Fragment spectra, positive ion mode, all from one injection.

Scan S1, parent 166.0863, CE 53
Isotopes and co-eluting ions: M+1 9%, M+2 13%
Big peaks, above 33% of base peak at m/z 103.0544 [C8H7+ loss of CH5NO2] 120.0809 [C8H10N+ phenylalanine immonium].
Mid-size peaks, 8-33% at m/z 91.0545 [C7H7+ benzyl/tropylium] 95.0491 [C6H7O+ loss of C3H5NO].
Small peaks, below 8% at m/z 65.9403 93.0700 [C7H9+ (piece *Cc1ccccc1)] 133.9002 166.0823.
Result: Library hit: Phenylalanine; C9H11NO2; [M+H]+; NC(Cc1ccccc1)C(=O)O. (Organic acids and derivatives / Carboxylic acids and derivatives). Retention time: 1859 s.

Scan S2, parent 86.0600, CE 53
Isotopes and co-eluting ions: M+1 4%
Big peaks, above 33% of base peak at m/z 58.0656 [C3H8N+ loss of CO] 86.0601 [C4H8NO+ (precursor)].
Small peaks, below 8% at m/z 55.0178 [C3H3O+ loss of CH5N] 61.0617 66.9611 81.0680.
Result: The ion is C4H8NO+. Confidence 0.99. Retention time: 1889 s.
Candidates for C4H7NO [M+H]+, with the chance of each: 1,3-dimethylaziridin-2-one, CC1C(=O)N1C, p=0.24 | 3-ethylaziridin-2-one, CCC1NC1=O, p=0.04 | 2,3-dihydrofuran-4-amine, NC1=COCC1, p=0.03 | none of these, p=0.69

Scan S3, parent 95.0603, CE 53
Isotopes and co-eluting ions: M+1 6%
Big peaks, above 33% of base peak at m/z 54.0343 [C3H4N+ loss of C2H3N].
Small peaks, below 8% at m/z 55.0421.
Result: The ion is C5H7N2+. Confidence 1.00. Retention time: 1875 s.

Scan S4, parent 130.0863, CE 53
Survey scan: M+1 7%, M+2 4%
Big peaks, above 33% of base peak at m/z 71.0129 [C3H3O2+ loss of C3H9N] 88.0394 [C3H6NO2+ loss of C3H6].
Small peaks, below 8% at m/z 57.0701 [C4H9+ loss of C2H3NO2] 70.0290 [C3H4NO+ loss of C3H8O] 74.0966 [C4H12N+ loss of C2O2] 84.0809 [C5H10N+ loss of CH2O2] 85.0397 130.0866 [C6H12NO2+ (precursor)].
Result: C6H12NO2+; most likely C6H11NO2 as [M+H]+. No structure assigned. Confidence 0.95. Retention time: 1853 s.
Candidates for C6H11NO2 [M+H]+, with the chance of each: CC(C)NC(=O)C=CO (in silico), p=0.09 | 3-propoxyprop-2-enamide, CCCOC=CC(N)=O, p=0.03 | 3-hydroxy-N-propylprop-2-enamide, CCCNC(=O)C=CO, p=0.03 | none of these, p=0.85

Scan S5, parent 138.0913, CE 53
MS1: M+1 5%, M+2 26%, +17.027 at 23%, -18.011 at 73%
Big peaks, above 33% of base peak at m/z 92.0006 95.0490 [C6H7O+ loss of C2H5N] 121.0649 [C8H9O+ loss of NH3] 138.0913 [C8H12NO+ (precursor)].
Mid-size peaks, 8-33% at m/z 78.9322 96.0513 103.0542 [C8H7+ loss of H2O + NH3].
Result: The ion is C8H12NO+. Confidence 1.00. Retention time: 1873 s.

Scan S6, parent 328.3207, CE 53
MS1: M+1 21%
Big peaks, above 33% of base peak at m/z 72.0809 [C4H10N+] 328.3215 [C20H42NO2+ (precursor)].
Mid-size peaks, 8-33% at m/z 57.0703 [C4H9+] 90.0914 [C4H12NO+] 283.2630 [C18H35O2+ loss of C2H7N].
Small peaks, below 8% at m/z 56.0499 [C3H6N+] 59.0858 [C4H11+] 70.0652 [C4H8N+] 77.9862 130.9160.
Result: C20H42NO2+; most likely C20H41NO2 as [M+H]+. No structure assigned. Likely class: Fatty Acyls. Confidence 0.97. Retention time: 1886 s.
Candidates for C20H41NO2 [M+H]+, with the chance of each: 2-(dimethylamino)ethyl hexadecanoate, CCCCCCCCCCCCCCCC(=O)OCCN(C)C, p=0.16 | 1-(dimethylamino)ethyl hexadecanoate, CCCCCCCCCCCCCCCC(=O)OC(C)N(C)C, p=0.09 | none of these, p=0.75

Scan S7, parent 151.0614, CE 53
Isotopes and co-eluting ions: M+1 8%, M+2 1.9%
Big peaks, above 33% of base peak at m/z 151.0617 [C6H7N4O+ (precursor)].
Mid-size peaks, 8-33% at m/z 110.0351 [C4H4N3O+ loss of C2H3N].
Small peaks, below 8% at m/z 50.9187 54.0341 [C3H4N+ loss of C3H3N3O] 55.0295 [C2H3N2+ loss of C4H4N2O] 60.0053 66.0217 67.0292 [C3H3N2+ loss of C3H4N2O] 69.0449 [C3H5N2+ loss of C3H2N2O] 79.0292 [C4H3N2+ loss of C2H4N2O] 81.0449 [C4H5N2+ loss of C2H2N2O] 82.0401 [C3H4N3+ loss of C3H3NO] 87.0041 94.0402 [C4H4N3+ loss of C2H3NO] 96.0560 [C4H6N3+ loss of C2HNO] 106.0402 [C5H4N3+ loss of CH3NO] 108.0558 [C5H6N3+ loss of HNCO] 124.0506 [C5H6N3O+ loss of HCN] 133.0510 [C6H5N4+ loss of H2O].
Result: Level 3: related to the [M+H]+ ion of Hypoxanthine, O=c1[nH]cnc2[nH]cnc12, with +CH2 (+14.0157 Da). (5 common, 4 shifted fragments) Formula C6H6N4O, [M+H]+. The formula is firmer than the structure. Retention time: 1888 s.

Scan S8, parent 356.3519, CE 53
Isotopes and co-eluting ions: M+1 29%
Big peaks, above 33% of base peak at m/z 72.0809 [C4H10N+] 356.3532 [C22H46NO2+ (precursor)].
Mid-size peaks, 8-33% at m/z 55.0547 [C4H7+] 57.0702 [C4H9+] 70.0651 [C4H8N+] 90.0915 [C4H12NO+] 92.0003 242.8009 349.8107.
Result: C22H46NO2+; most likely C22H45NO2 as [M+H]+. No structure assigned. Likely class: Fatty Acyls. Confidence 0.96. Retention time: 1866 s.
Candidates for C22H45NO2 [M+H]+, with the chance of each: 2-(dimethylamino)ethyl octadecanoate, CCCCCCCCCCCCCCCCCC(=O)OCCN(C)C, p=0.28 | 1-(dimethylamino)ethyl octadecanoate, CCCCCCCCCCCCCCCCCC(=O)OC(C)N(C)C, p=0.04 | none of these, p=0.68

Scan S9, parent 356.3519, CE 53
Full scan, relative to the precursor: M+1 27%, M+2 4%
Big peaks, above 33% of base peak at m/z 72.0809 [C4H10N+] 356.3531 [C22H46NO2+ (precursor)].
Mid-size peaks, 8-33% at m/z 57.0705 [C4H9+] 67.0544 [C5H7+] 70.0655 [C4H8N+] 90.0917 [C4H12NO+] 92.0000 92.0049 92.0196 182.7786 238.1990 311.2948 [C20H39O2+ loss of C2H7N] 325.0387.
Small peaks, below 8% at m/z 104.0116.
Result: C22H46NO2+; most likely C22H45NO2 as [M+H]+. No structure assigned. Likely class: Fatty Acyls. Confidence 0.96. Retention time: 1889 s.
Candidates for C22H45NO2 [M+H]+, with the chance of each: 2-(dimethylamino)ethyl octadecanoate, CCCCCCCCCCCCCCCCCC(=O)OCCN(C)C, p=0.28 | 1-(dimethylamino)ethyl octadecanoate, CCCCCCCCCCCCCCCCCC(=O)OC(C)N(C)C, p=0.04 | none of these, p=0.68

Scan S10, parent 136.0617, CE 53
Big peaks, above 33% of base peak at m/z 136.0620 [C5H6N5+ (precursor)].
Mid-size peaks, 8-33% at m/z 119.0354 [C5H3N4+ loss of NH3].
Small peaks, below 8% at m/z 91.0122 91.0545.
Result: The ion is C5H6N5+. Confidence 1.00. Retention time: 1869 s.

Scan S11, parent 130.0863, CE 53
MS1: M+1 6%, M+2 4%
Big peaks, above 33% of base peak at m/z 71.0129 [C3H3O2+ loss of C3H9N] 88.0394 [C3H6NO2+ loss of C3H6].
Small peaks, below 8% at m/z 57.0702 [C4H9+ loss of C2H3NO2] 70.0291 74.0965 [C4H12N+ loss of C2O2] 84.0808 [C5H10N+ loss of CH2O2] 85.0397 130.0866 [C6H12NO2+ (precursor)].
Result: C6H12NO2+; most likely C6H11NO2 as [M+H]+. No structure assigned. Confidence 0.95. Retention time: 1876 s.
Candidates for C6H11NO2 [M+H]+, with the chance of each: CC(C)NC(=O)C=CO (in silico), p=0.09 | 3-propoxyprop-2-enamide, CCCOC=CC(N)=O, p=0.03 | 3-hydroxy-N-propylprop-2-enamide, CCCNC(=O)C=CO, p=0.03 | none of these, p=0.85

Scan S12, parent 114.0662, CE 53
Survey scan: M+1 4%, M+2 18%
Big peaks, above 33% of base peak at m/z 114.0664 [C4H8N3O+ (precursor)].
Small peaks, below 8% at m/z 72.0445 [C3H6NO+ loss of CH2N2] 72.0811 86.0714 [C3H8N3+ loss of CO] 92.0038 104.0818.
Result: The ion is C4H8N3O+. Confidence 1.00. Retention time: 1882 s.
Candidates, with the chance of each: Creatinine, Cn1cc(O)nc1N as [M+H]+, p=0.14 | Creatine, CN(CC(=O)O)C(=N)N as [M+H-H2O]+, p=0.12 | none of these, p=0.74

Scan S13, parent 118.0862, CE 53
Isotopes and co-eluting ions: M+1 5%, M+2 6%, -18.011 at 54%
Big peaks, above 33% of base peak at m/z 52.0185 [C3H2N+ loss of C2H10O2] 56.0497 [C3H6N+ loss of C2H6O2] 74.0601 [C3H8NO+ loss of C2H4O] 79.0291 92.0014.
Mid-size peaks, 8-33% at m/z 61.9002 84.0805 102.0552 [C4H8NO2+ loss of CH4] 103.0541.
Result: The ion is C5H12NO2+. Confidence 0.99. Retention time: 1879 s.

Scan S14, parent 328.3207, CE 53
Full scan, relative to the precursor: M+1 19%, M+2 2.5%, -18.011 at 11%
Big peaks, above 33% of base peak at m/z 72.0809 [C4H10N+] 328.3214 [C20H42NO2+ (precursor)].
Mid-size peaks, 8-33% at m/z 57.0701 [C4H9+] 70.0653 [C4H8N+] 90.0914 [C4H12NO+] 283.2638 [C18H35O2+ loss of C2H7N].
Small peaks, below 8% at m/z 52.0779 56.0498 [C3H6N+] 57.0574 72.9356 120.9198 311.1219.
Result: C20H42NO2+; most likely C20H41NO2 as [M+H]+. No structure assigned. Likely class: Fatty Acyls. Confidence 0.96. Retention time: 1863 s.
Candidates for C20H41NO2 [M+H]+, with the chance of each: 2-(dimethylamino)ethyl hexadecanoate, CCCCCCCCCCCCCCCC(=O)OCCN(C)C, p=0.16 | 1-(dimethylamino)ethyl hexadecanoate, CCCCCCCCCCCCCCCC(=O)OC(C)N(C)C, p=0.09 | none of these, p=0.75

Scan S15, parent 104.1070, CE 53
Big peaks, above 33% of base peak at m/z 58.0655 [C3H8N+ loss of C2H6O] 104.1071 [C5H14NO+ (precursor)].
Mid-size peaks, 8-33% at m/z 60.0810 [C3H10N+ loss of C2H4O].
Small peaks, below 8% at m/z 73.9354 87.0441.
Result: The ion is C5H14NO+. Likely class: Organonitrogen compounds. Confidence 1.00. Retention time: 1860 s.

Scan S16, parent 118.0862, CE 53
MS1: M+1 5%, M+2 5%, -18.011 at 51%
Big peaks, above 33% of base peak at m/z 52.0186 [C3H2N+ loss of C2H10O2] 56.0498 [C3H6N+ loss of C2H6O2] 74.0601 [C3H8NO+ loss of C2H4O] 79.0292.
Mid-size peaks, 8-33% at m/z 58.0656 [C3H8N+ loss of C2H4O2] 62.0938 67.9227 70.0084.
Result: The ion is C5H12NO2+. Confidence 0.99. Retention time: 1857 s.

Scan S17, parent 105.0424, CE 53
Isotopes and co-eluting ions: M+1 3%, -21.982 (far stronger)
Big peaks, above 33% of base peak at m/z 59.0688 64.0161 [C2H3NNa+ loss of C2H3N].
Mid-size peaks, 8-33% at m/z 61.0842 92.0047 95.0492.
Result: The ion is C4H6N2Na+. This ion alone may not settle the call. Confidence 0.97. Retention time: 1859 s.

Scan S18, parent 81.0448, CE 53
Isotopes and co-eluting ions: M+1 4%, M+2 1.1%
Big peaks, above 33% of base peak at m/z 53.9979 54.0343 [C3H4N+ loss of HCN] 81.0448 [C4H5N2+ (precursor)].
Result: C4H5N2+; most likely C4H4N2 as [M+H]+. No structure assigned. Confidence 0.90. Retention time: 1875 s.
Candidates for C4H4N2 [M+H]+, with the chance of each: Pyrimidine, c1cncnc1, p=0.30 | Pyrazine, c1cnccn1, p=0.17 | Succinonitrile, N#CCCC#N, p=0.09 | Pyridazine, c1ccnnc1, p=0.08 | cyclobut-3-ene-1,2-diimine, N=c1ccc1=N, p=0.06 | none of these, p=0.30

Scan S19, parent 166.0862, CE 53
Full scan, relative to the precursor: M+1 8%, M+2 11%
Big peaks, above 33% of base peak at m/z 103.0544 [C8H7+ loss of CH5NO2] 120.0809 [C8H10N+ phenylalanine immonium].
Small peaks, below 8% at m/z 79.0543 [C6H7+ (piece *c1ccccc1)] 88.0745 91.0545 [C7H7+ benzyl/tropylium] 92.0799 95.0491 [C6H7O+ loss of C3H5NO] 166.0840.
Result: [M+H]+ of Phenylalanine (C9H11NO2); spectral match. NC(Cc1ccccc1)C(=O)O. Retention time: 1882 s.

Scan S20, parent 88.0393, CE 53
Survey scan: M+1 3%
Big peaks, above 33% of base peak at m/z 71.0129 [C3H3O2+ loss of NH3].
Mid-size peaks, 8-33% at m/z 70.0652 88.0393 [C3H6NO2+ (precursor)].
Small peaks, below 8% at m/z 70.0288 75.0540.
Result: The ion is C3H6NO2+. Confidence 1.00. Retention time: 1869 s.

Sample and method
Acquired on: Thermo Q Exactive Orbitrap
Study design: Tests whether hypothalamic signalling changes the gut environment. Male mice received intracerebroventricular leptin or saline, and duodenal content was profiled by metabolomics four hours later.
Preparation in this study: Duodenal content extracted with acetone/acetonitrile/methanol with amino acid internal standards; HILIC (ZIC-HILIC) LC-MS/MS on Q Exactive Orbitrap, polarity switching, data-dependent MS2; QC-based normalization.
Run type: pooled QC
Run details: chromatography: HILIC; Merck SeQuant ZIC-HILIC (150 x 2.1 mm, 5 µm); treatment group: Quality Control; material: Duodenum
Title: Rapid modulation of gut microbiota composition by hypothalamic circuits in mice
